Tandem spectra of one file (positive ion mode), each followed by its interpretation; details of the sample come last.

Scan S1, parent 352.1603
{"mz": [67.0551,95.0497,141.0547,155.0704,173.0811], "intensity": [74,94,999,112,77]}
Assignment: Likely formula C14H22O9 ([M+NH4]+, ion C14H26NO9+). Confidence 1.00. CE 27.5.
Fragment ions: 67.0551 = C5H7+; 95.0497 = C6H7O+; 141.0547 = C7H9O3+; 155.0704 = C8H11O3+; 173.0811 = C8H13O4+

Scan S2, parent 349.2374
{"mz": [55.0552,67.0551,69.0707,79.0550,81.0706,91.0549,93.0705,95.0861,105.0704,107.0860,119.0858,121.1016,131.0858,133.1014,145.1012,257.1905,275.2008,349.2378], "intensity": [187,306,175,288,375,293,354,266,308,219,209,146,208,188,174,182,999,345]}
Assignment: Ion formula C21H33O4+; adduct and structure open. Confidence 1.00. CE 27.5.
Candidates for C21H34O5 [M+H-H2O]+, with the chance of each: 0.38 CCC=CCC1C(=O)C=CC1CCCCCCCC(=O)OCC(O)CO; 0.62 not listed
Fragment ions: 55.0552 = C4H7+; 67.0551 = C5H7+; 69.0707 = C5H9+; 79.0550 = C6H7+; 81.0706 = C6H9+; 91.0549 = C7H7+; 93.0705 = C7H9+; 95.0861 = C7H11+; 105.0704 = C8H9+; 107.0860 = C8H11+; 119.0858 = C9H11+; 121.1016 = C9H13+; 131.0858 = C10H11+; 133.1014 = C10H13+; 145.1012 = C11H13+; 257.1905 = C18H25O+ loss of C3H8O3; 275.2008 = C18H27O2+ loss of C3H6O2; 349.2378 = precursor

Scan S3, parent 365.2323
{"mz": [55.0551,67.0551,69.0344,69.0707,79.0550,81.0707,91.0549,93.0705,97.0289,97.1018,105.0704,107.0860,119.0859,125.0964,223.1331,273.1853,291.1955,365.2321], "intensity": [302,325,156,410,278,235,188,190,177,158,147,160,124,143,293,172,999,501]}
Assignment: Ion formula C21H33O5+; adduct and structure open. Confidence 0.99. CE 27.5.
Fragment ions: 55.0551 = C4H7+; 67.0551 = C5H7+; 69.0344 = C4H5O+; 69.0707 = C5H9+; 79.0550 = C6H7+; 81.0707 = C6H9+; 91.0549 = C7H7+; 93.0705 = C7H9+; 97.0289 = C5H5O2+; 97.1018 = C7H13+; 105.0704 = C8H9+; 107.0860 = C8H11+; 119.0859 = C9H11+; 125.0964 = C8H13O+; 223.1331 = C13H19O3+; 273.1853 = C18H25O2+ loss of C3H8O3; 291.1955 = C18H27O3+ loss of C3H6O2; 365.2321 = precursor

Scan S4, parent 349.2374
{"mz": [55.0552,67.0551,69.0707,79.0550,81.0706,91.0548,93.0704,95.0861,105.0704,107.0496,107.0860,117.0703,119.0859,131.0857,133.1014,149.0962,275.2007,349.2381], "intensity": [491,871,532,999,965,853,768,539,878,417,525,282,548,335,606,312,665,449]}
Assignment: Ion formula C21H33O4+; adduct and structure open. Confidence 1.00. CE 27.5.
Candidates for C21H34O5 [M+H-H2O]+, with the chance of each: 0.38 CCC=CCC1C(=O)C=CC1CCCCCCCC(=O)OCC(O)CO; 0.62 not listed
Fragment ions: 55.0552 = C4H7+; 67.0551 = C5H7+; 69.0707 = C5H9+; 79.0550 = C6H7+; 81.0706 = C6H9+; 91.0548 = C7H7+; 93.0704 = C7H9+; 95.0861 = C7H11+; 105.0704 = C8H9+; 107.0496 = C7H7O+; 107.0860 = C8H11+; 117.0703 = C9H9+; 119.0859 = C9H11+; 131.0857 = C10H11+; 133.1014 = C10H13+; 149.0962 = C10H13O+; 275.2007 = C18H27O2+ loss of C3H6O2; 349.2381 = precursor

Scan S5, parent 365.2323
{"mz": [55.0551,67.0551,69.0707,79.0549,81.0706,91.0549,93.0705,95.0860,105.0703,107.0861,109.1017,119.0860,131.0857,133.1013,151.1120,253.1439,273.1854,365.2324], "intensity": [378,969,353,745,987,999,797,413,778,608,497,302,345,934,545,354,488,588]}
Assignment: Ion formula C21H33O5+; adduct and structure open. Confidence 1.00. CE 27.5.
Fragment ions: 55.0551 = C4H7+; 67.0551 = C5H7+; 69.0707 = C5H9+; 79.0549 = C6H7+; 81.0706 = C6H9+; 91.0549 = C7H7+; 93.0705 = C7H9+; 95.0860 = C7H11+; 105.0703 = C8H9+; 107.0861 = C8H11+; 109.1017 = C8H13+; 119.0860 = C9H11+; 131.0857 = C10H11+; 133.1013 = C10H13+; 151.1120 = C10H15O+; 253.1439 = C14H21O4+; 273.1854 = C18H25O2+ loss of C3H8O3; 365.2324 = precursor

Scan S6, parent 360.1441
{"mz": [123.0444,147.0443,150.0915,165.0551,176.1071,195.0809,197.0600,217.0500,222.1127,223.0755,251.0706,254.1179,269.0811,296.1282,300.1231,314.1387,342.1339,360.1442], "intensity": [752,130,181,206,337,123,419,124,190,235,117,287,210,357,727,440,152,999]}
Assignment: Likely formula C19H21NO6 ([M+H]+, ion C19H22NO6+). Confidence 0.92. CE 27.5.
Candidates for C19H21NO6 [M+H]+, with the chance of each: 0.12 CNC(Cc1ccc(O)cc1C(CC(=O)O)c1ccc(O)cc1)C(=O)O (in silico); 0.88 not listed
Fragment ions: 123.0444 = C7H7O2+; 147.0443 = C9H7O2+; 150.0915 = C9H12NO+; 165.0551 = C9H9O3+; 176.1071 = C11H14NO+; 195.0809 = C14H11O+; 197.0600 = C13H9O2+; 217.0500 = C12H9O4+; 222.1127 = C12H16NO3+; 223.0755 = C15H11O2+; 251.0706 = C16H11O3+; 254.1179 = C16H16NO2+; 269.0811 = C16H13O4+ loss of C3H9NO2; 296.1282 = C18H18NO3+ loss of CH2O2 + H2O; 300.1231 = C17H18NO4+ loss of C2H4O2; 314.1387 = C18H20NO4+ loss of CH2O2; 342.1339 = C19H20NO5+ loss of H2O; 360.1442 = precursor

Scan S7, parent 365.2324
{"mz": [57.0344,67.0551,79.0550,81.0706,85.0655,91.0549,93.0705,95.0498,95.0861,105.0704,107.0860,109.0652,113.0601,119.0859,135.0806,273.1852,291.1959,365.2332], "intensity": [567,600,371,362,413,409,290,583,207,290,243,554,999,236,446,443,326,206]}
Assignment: Ion formula C21H33O5+; adduct and structure open. Confidence 0.99. CE 27.5.
Fragment ions: 57.0344 = C3H5O+; 67.0551 = C5H7+; 79.0550 = C6H7+; 81.0706 = C6H9+; 85.0655 = C5H9O+; 91.0549 = C7H7+; 93.0705 = C7H9+; 95.0498 = C6H7O+; 95.0861 = C7H11+; 105.0704 = C8H9+; 107.0860 = C8H11+; 109.0652 = C7H9O+; 113.0601 = C6H9O2+; 119.0859 = C9H11+; 135.0806 = C9H11O+; 273.1852 = C18H25O2+ loss of C3H8O3; 291.1959 = C18H27O3+ loss of C3H6O2; 365.2332 = precursor

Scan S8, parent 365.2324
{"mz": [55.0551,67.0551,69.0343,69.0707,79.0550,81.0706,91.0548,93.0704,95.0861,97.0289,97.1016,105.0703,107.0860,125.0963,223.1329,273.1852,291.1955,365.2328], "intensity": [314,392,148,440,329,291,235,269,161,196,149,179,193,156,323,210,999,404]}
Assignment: Ion formula C21H33O5+; adduct and structure open. Confidence 0.99. CE 27.5.
Fragment ions: 55.0551 = C4H7+; 67.0551 = C5H7+; 69.0343 = C4H5O+; 69.0707 = C5H9+; 79.0550 = C6H7+; 81.0706 = C6H9+; 91.0548 = C7H7+; 93.0704 = C7H9+; 95.0861 = C7H11+; 97.0289 = C5H5O2+; 97.1016 = C7H13+; 105.0703 = C8H9+; 107.0860 = C8H11+; 125.0963 = C8H13O+; 223.1329 = C13H19O3+; 273.1852 = C18H25O2+ loss of C3H8O3; 291.1955 = C18H27O3+ loss of C3H6O2; 365.2328 = precursor

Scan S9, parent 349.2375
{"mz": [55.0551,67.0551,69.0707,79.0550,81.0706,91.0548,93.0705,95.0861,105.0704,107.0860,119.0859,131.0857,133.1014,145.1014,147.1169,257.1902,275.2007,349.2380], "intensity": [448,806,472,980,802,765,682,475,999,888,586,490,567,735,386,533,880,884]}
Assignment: Ion formula C21H33O4+; adduct and structure open. Confidence 1.00. CE 27.5.
Candidates for C21H34O5 [M+H-H2O]+, with the chance of each: 0.38 CCC=CCC1C(=O)C=CC1CCCCCCCC(=O)OCC(O)CO; 0.62 not listed
Fragment ions: 55.0551 = C4H7+; 67.0551 = C5H7+; 69.0707 = C5H9+; 79.0550 = C6H7+; 81.0706 = C6H9+; 91.0548 = C7H7+; 93.0705 = C7H9+; 95.0861 = C7H11+; 105.0704 = C8H9+; 107.0860 = C8H11+; 119.0859 = C9H11+; 131.0857 = C10H11+; 133.1014 = C10H13+; 145.1014 = C11H13+; 147.1169 = C11H15+; 257.1902 = C18H25O+ loss of C3H8O3; 275.2007 = C18H27O2+ loss of C3H6O2; 349.2380 = precursor

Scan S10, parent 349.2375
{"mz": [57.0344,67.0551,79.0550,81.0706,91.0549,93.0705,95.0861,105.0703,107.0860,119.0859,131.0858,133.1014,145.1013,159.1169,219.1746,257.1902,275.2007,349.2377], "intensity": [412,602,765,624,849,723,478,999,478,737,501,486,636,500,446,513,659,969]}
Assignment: Ion formula C21H33O4+; adduct and structure open. Confidence 1.00. CE 27.5.
Fragment ions: 57.0344 = C3H5O+; 67.0551 = C5H7+; 79.0550 = C6H7+; 81.0706 = C6H9+; 91.0549 = C7H7+; 93.0705 = C7H9+; 95.0861 = C7H11+; 105.0703 = C8H9+; 107.0860 = C8H11+; 119.0859 = C9H11+; 131.0858 = C10H11+; 133.1014 = C10H13+; 145.1013 = C11H13+; 159.1169 = C12H15+; 219.1746 = C15H23O+; 257.1902 = C18H25O+ loss of C3H8O3; 275.2007 = C18H27O2+ loss of C3H6O2; 349.2377 = precursor

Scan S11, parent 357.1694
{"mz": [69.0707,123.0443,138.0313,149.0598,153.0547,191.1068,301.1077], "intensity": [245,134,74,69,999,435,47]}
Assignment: Likely formula C21H24O5 ([M+H]+, ion C21H25O5+). Likely class: Isoflavonoids. Confidence 0.97. CE 27.5.
Fragment ions: 69.0707 = C5H9+; 123.0443 = C7H7O2+; 149.0598 = C9H9O2+; 153.0547 = C8H9O3+; 191.1068 = C12H15O2+; 301.1077 = C17H17O5+ loss of C4H8

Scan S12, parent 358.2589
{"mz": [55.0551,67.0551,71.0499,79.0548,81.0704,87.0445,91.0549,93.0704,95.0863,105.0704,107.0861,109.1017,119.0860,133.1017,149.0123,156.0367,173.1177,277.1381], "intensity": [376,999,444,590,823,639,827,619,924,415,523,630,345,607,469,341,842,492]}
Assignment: Ion formula C19H36NO5+; adduct and structure open. Confidence 1.00. CE 27.5.
Fragment ions: 55.0551 = C4H7+; 67.0551 = C5H7+; 71.0499 = C4H7O+; 79.0548 = C6H7+; 81.0704 = C6H9+; 87.0445 = C4H7O2+; 91.0549 = C7H7+; 93.0704 = C7H9+; 95.0863 = C7H11+; 105.0704 = C8H9+; 107.0861 = C8H11+; 109.1017 = C8H13+; 119.0860 = C9H11+; 133.1017 = C10H13+; 173.1177 = C9H17O3+

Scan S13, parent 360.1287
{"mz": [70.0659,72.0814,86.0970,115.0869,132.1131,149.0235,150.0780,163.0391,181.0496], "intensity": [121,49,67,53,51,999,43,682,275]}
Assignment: Likely formula C15H18O9 ([M+NH4]+, ion C15H22NO9+). Likely class: Organooxygen compounds. Confidence 0.97. CE 27.5.
Candidates for C15H18O9 [M+NH4]+, with the chance of each: 0.15 COC(=O)c1ccccc1C(=O)OC1OC(CO)C(O)C(O)C1O (in silico); 0.85 not listed
Fragment ions: 149.0235 = C8H5O3+; 163.0391 = C9H7O3+; 181.0496 = C9H9O4+

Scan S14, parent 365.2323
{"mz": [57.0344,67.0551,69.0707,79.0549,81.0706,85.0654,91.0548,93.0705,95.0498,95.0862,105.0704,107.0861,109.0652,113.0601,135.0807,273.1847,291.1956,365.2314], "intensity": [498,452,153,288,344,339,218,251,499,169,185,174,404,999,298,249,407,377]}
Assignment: Ion formula C21H33O5+; adduct and structure open. Confidence 0.99. CE 27.5.
Fragment ions: 57.0344 = C3H5O+; 67.0551 = C5H7+; 69.0707 = C5H9+; 79.0549 = C6H7+; 81.0706 = C6H9+; 85.0654 = C5H9O+; 91.0548 = C7H7+; 93.0705 = C7H9+; 95.0498 = C6H7O+; 95.0862 = C7H11+; 105.0704 = C8H9+; 107.0861 = C8H11+; 109.0652 = C7H9O+; 113.0601 = C6H9O2+; 135.0807 = C9H11O+; 273.1847 = C18H25O2+ loss of C3H8O3; 291.1956 = C18H27O3+ loss of C3H6O2; 365.2314 = precursor

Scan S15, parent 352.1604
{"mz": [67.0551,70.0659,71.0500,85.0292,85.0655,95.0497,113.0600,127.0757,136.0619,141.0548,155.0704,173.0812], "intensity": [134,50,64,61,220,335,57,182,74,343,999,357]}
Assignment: Likely formula C14H22O9 ([M+NH4]+, ion C14H26NO9+). Confidence 0.97. CE 27.5.
Fragment ions: 67.0551 = C5H7+; 71.0500 = C4H7O+; 85.0292 = C4H5O2+; 85.0655 = C5H9O+; 95.0497 = C6H7O+; 113.0600 = C6H9O2+; 127.0757 = C7H11O2+; 141.0548 = C7H9O3+; 155.0704 = C8H11O3+; 173.0812 = C8H13O4+

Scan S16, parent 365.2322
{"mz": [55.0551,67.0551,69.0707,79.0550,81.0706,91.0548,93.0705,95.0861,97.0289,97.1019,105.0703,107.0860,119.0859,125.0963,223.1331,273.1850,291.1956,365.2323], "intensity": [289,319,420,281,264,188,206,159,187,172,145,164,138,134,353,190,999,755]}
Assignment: Ion formula C21H33O5+; adduct and structure open. Confidence 0.99. CE 27.5.
Fragment ions: 55.0551 = C4H7+; 67.0551 = C5H7+; 69.0707 = C5H9+; 79.0550 = C6H7+; 81.0706 = C6H9+; 91.0548 = C7H7+; 93.0705 = C7H9+; 95.0861 = C7H11+; 97.0289 = C5H5O2+; 97.1019 = C7H13+; 105.0703 = C8H9+; 107.0860 = C8H11+; 119.0859 = C9H11+; 125.0963 = C8H13O+; 223.1331 = C13H19O3+; 273.1850 = C18H25O2+ loss of C3H8O3; 291.1956 = C18H27O3+ loss of C3H6O2; 365.2323 = precursor

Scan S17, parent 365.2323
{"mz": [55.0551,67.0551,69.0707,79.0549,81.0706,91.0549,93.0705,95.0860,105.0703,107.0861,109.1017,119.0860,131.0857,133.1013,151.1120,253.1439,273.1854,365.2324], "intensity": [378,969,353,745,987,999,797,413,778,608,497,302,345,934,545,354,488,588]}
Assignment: Ion formula C21H33O5+; adduct and structure open. Confidence 1.00. CE 27.5.
Fragment ions: 55.0551 = C4H7+; 67.0551 = C5H7+; 69.0707 = C5H9+; 79.0549 = C6H7+; 81.0706 = C6H9+; 91.0549 = C7H7+; 93.0705 = C7H9+; 95.0860 = C7H11+; 105.0703 = C8H9+; 107.0861 = C8H11+; 109.1017 = C8H13+; 119.0860 = C9H11+; 131.0857 = C10H11+; 133.1013 = C10H13+; 151.1120 = C10H15O+; 253.1439 = C14H21O4+; 273.1854 = C18H25O2+ loss of C3H8O3; 365.2324 = precursor

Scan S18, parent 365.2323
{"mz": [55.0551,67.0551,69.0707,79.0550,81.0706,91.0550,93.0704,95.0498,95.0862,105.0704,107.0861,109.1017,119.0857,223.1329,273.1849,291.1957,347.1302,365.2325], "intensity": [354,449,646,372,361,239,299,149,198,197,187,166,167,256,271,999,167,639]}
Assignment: Ion formula C21H33O5+; adduct and structure open. Confidence 0.99. CE 27.5.
Fragment ions: 55.0551 = C4H7+; 67.0551 = C5H7+; 69.0707 = C5H9+; 79.0550 = C6H7+; 81.0706 = C6H9+; 91.0550 = C7H7+; 93.0704 = C7H9+; 95.0498 = C6H7O+; 95.0862 = C7H11+; 105.0704 = C8H9+; 107.0861 = C8H11+; 109.1017 = C8H13+; 119.0857 = C9H11+; 223.1329 = C13H19O3+; 273.1849 = C18H25O2+ loss of C3H8O3; 291.1957 = C18H27O3+ loss of C3H6O2; 365.2325 = precursor

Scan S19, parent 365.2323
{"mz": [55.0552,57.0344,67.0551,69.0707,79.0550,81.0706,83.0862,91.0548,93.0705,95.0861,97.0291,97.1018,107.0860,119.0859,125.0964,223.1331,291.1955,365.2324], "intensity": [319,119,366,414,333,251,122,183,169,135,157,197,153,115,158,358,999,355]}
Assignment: Ion formula C21H33O5+; adduct and structure open. Confidence 0.99. CE 27.5.
Fragment ions: 55.0552 = C4H7+; 57.0344 = C3H5O+; 67.0551 = C5H7+; 69.0707 = C5H9+; 79.0550 = C6H7+; 81.0706 = C6H9+; 83.0862 = C6H11+; 91.0548 = C7H7+; 93.0705 = C7H9+; 95.0861 = C7H11+; 97.0291 = C5H5O2+; 97.1018 = C7H13+; 107.0860 = C8H11+; 119.0859 = C9H11+; 125.0964 = C8H13O+; 223.1331 = C13H19O3+; 291.1955 = C18H27O3+ loss of C3H6O2; 365.2324 = precursor

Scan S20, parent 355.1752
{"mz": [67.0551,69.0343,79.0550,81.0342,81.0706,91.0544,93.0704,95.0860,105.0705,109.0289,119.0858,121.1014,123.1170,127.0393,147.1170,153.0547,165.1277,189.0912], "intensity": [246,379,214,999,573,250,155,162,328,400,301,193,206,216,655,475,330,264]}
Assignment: Ion formula C18H27O7+; adduct and structure open. Confidence 0.99. CE 27.5.
Fragment ions: 67.0551 = C5H7+; 69.0343 = C4H5O+; 79.0550 = C6H7+; 81.0342 = C5H5O+; 81.0706 = C6H9+; 91.0544 = C7H7+; 93.0704 = C7H9+; 95.0860 = C7H11+; 105.0705 = C8H9+; 109.0289 = C6H5O2+; 119.0858 = C9H11+; 121.1014 = C9H13+; 123.1170 = C9H15+; 127.0393 = C6H7O3+; 147.1170 = C11H15+; 153.0547 = C8H9O3+; 165.1277 = C11H17O+; 189.0912 = C12H13O2+

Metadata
Species named by the depositors: Pterocarpus macrocarpus
Mass spectrometer: Q Exactive
Title: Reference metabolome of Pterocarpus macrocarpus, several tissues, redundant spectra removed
